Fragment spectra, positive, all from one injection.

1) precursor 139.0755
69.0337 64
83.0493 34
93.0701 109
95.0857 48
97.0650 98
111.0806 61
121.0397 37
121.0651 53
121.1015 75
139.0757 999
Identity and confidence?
Composition C8H11O2+; not identified further. tR 759 s.
Fragment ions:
139.0757 precursor
121.0651 C8H9O+ loss of H2O
111.0806 C7H11O+ loss of CO
97.0650 C6H9O+ loss of C2H2O
95.0857 C7H11+ loss of CO2
93.0701 C7H9+ loss of CH2O2
83.0493 C5H7O+ loss of C3H4O
69.0337 C4H5O+ loss of C4H6O

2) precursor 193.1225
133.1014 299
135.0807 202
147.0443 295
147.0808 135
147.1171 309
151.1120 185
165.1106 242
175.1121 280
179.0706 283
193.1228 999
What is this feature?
Composition C12H17O2+; not identified further. tR 759 s.
Fragment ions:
193.1228 precursor
175.1121 C12H15O+ loss of H2O
151.1120 C10H15O+ loss of C2H2O
147.1171 C11H15+ loss of CH2O2
147.0808 C10H11O+ loss of C2H6O
135.0807 C9H11O+ loss of C3H6O
133.1014 C10H13+ loss of C2H4O2
Ranked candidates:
Jasmonic acid, CCC=CCC1C(=O)CCC1CC(=O)O as [M+H-H2O]+ 30%
3,8-dimethyl-1,4,5,7,8,8a-hexahydroazulene-2,6-dione, CC1=C2CCC(=O)CC(C)C2CC1=O as [M+H]+ 8%
4,8a-dimethyl-3,3a,4,5-tetrahydro-2H-azulene-1,6-dione, CC1CC(=O)C=CC2(C)C(=O)CCC12 as [M+H]+ 4%
not listed 58%

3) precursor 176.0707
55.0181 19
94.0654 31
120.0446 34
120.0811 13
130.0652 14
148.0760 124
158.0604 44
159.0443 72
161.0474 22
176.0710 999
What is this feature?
Composition C10H10NO2+; not identified further. tR 760 s.
Fragment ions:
176.0710 precursor
159.0443 C10H7O2+ loss of NH3
158.0604 C10H8NO+ loss of H2O
148.0760 C9H10NO+ loss of CO
130.0652 C9H8N+ loss of CH2O2
120.0811 C8H10N+ loss of C2O2
120.0446 C7H6NO+ loss of C3H4O
94.0654 C6H8N+ loss of C4H2O2
55.0181 C3H3O+ loss of C7H7NO

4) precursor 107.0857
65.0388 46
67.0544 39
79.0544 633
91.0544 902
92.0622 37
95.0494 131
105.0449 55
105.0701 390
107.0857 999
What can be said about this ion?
Composition C8H11+; not identified further. tR 760 s.
Fragment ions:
107.0857 precursor
91.0544 C7H7+ loss of CH4
79.0544 C6H7+ loss of C2H4
67.0544 C5H7+ loss of C3H4
65.0388 C5H5+ loss of C3H6
Ranked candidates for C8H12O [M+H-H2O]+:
2,5-dimethylcyclohexa-2,4-dien-1-ol, CC1=CC=C(C)C(O)C1 7%
1,5-dimethylcyclohexa-2,4-dien-1-ol, CC1=CC=CC(C)(O)C1 6%
1,4-dimethylcyclohexa-2,4-dien-1-ol, CC1=CCC(C)(O)C=C1 5%
not listed 82%

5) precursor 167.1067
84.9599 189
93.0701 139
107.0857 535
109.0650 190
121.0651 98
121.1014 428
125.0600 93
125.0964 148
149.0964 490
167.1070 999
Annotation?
Composition C10H15O2+; not identified further. tR 761 s.
Fragment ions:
167.1070 precursor
149.0964 C10H13O+ loss of H2O
125.0964 C8H13O+ loss of C2H2O
125.0600 C7H9O2+ loss of C3H6
121.1014 C9H13+ loss of CH2O2
121.0651 C8H9O+ loss of C2H6O
109.0650 C7H9O+ loss of C3H6O
107.0857 C8H11+ loss of C2H4O2
93.0701 C7H9+ loss of C3H6O2

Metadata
Acquired on: Q Exactive HF
Study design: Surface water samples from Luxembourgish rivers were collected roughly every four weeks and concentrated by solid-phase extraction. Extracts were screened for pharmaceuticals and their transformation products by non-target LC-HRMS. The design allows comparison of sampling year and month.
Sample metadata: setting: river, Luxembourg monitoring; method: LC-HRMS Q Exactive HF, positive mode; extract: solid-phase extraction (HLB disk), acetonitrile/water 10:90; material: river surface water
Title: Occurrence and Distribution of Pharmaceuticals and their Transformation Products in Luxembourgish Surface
